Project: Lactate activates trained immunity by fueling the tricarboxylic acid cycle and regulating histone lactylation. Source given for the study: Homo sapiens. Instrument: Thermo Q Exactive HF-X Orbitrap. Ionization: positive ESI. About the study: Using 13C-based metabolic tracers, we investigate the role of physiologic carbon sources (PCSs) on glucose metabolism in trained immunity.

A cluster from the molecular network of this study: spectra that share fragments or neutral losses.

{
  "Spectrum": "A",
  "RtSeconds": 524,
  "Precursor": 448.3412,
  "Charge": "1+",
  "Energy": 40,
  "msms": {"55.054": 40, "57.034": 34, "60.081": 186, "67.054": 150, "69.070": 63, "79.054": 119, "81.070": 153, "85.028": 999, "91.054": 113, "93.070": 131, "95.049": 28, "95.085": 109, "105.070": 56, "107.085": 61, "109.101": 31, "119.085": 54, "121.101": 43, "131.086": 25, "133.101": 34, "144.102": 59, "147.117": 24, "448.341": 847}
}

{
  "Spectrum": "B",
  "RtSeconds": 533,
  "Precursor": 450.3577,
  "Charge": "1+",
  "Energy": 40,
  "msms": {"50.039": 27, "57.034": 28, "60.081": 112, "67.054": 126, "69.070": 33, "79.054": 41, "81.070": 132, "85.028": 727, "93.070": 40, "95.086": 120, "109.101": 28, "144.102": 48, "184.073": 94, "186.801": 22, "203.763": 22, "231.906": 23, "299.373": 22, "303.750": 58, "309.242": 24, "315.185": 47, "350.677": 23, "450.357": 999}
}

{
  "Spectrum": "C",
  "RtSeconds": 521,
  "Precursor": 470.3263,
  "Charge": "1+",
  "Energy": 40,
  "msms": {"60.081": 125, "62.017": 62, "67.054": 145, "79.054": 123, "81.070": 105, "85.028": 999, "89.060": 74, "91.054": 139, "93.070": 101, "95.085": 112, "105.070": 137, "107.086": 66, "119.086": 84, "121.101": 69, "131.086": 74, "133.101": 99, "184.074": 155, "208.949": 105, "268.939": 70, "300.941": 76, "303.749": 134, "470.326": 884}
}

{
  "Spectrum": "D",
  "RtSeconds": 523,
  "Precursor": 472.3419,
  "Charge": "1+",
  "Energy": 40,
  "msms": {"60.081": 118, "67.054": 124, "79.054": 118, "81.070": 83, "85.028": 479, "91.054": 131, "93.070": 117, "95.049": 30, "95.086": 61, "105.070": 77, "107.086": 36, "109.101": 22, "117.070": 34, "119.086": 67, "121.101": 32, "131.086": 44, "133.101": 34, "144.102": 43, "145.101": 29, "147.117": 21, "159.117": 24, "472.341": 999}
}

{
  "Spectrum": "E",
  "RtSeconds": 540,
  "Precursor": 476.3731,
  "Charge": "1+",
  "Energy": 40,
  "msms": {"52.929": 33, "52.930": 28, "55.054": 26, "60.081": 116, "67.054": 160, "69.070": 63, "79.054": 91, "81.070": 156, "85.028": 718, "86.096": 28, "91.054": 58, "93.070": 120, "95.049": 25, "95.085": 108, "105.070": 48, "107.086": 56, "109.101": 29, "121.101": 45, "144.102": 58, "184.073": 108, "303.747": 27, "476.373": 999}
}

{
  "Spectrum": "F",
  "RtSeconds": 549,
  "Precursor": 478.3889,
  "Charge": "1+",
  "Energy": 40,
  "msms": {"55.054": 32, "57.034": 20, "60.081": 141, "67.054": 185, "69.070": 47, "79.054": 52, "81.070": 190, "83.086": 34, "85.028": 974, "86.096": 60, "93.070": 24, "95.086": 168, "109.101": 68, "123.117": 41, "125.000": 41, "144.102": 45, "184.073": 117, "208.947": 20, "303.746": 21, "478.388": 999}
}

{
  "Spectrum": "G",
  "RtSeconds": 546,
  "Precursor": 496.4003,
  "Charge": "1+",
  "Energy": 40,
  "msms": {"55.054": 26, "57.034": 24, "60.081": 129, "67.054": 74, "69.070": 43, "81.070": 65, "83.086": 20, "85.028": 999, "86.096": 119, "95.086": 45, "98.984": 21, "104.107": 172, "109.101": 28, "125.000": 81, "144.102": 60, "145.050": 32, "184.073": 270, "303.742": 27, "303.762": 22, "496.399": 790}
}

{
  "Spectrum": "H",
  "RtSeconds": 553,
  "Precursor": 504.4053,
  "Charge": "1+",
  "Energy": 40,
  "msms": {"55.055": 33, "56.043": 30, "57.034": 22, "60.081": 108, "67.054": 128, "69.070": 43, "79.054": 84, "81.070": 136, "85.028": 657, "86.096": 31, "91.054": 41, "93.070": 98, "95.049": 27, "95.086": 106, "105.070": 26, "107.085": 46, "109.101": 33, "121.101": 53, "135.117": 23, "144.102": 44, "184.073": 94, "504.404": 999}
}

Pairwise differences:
H = A +C4H8 (56.064)
D = A +C2 (24.001)
E = A +C2H4 (28.032)
H = F +C2H2 (26.016)
H = B +C4H6 (54.048)
H = C +C2H10 (34.079)
G = F +H2O (18.011)

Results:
A: CAR 20:4, C27H45NO4, [M+H]+ (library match). The chain is known only by its carbons and double bonds. Belongs to acylcarnitine.
H: Lipid: CAR 24:4 (C31H53NO4, [M+H]+). The chain is known only by its carbons and double bonds.
D: Composition C29H46NO4+; not identified further. Class: Fatty Acyls.
E: Composition C29H50NO4+; not identified further. Class: Fatty Acyls.
F: [M+H]+ of CAR 22:3, C29H51NO4 (rule-based lipid annotation). Double-bond position and branching are not determined.
B: Composition C27H48NO4+; not identified further. Class: Fatty Acyls.
C: Composition C29H44NO4+; not identified further. Class: Fatty Acyls.
G: Level 3: CAR 22:2;O | C29H53NO5 | [M+H]+.
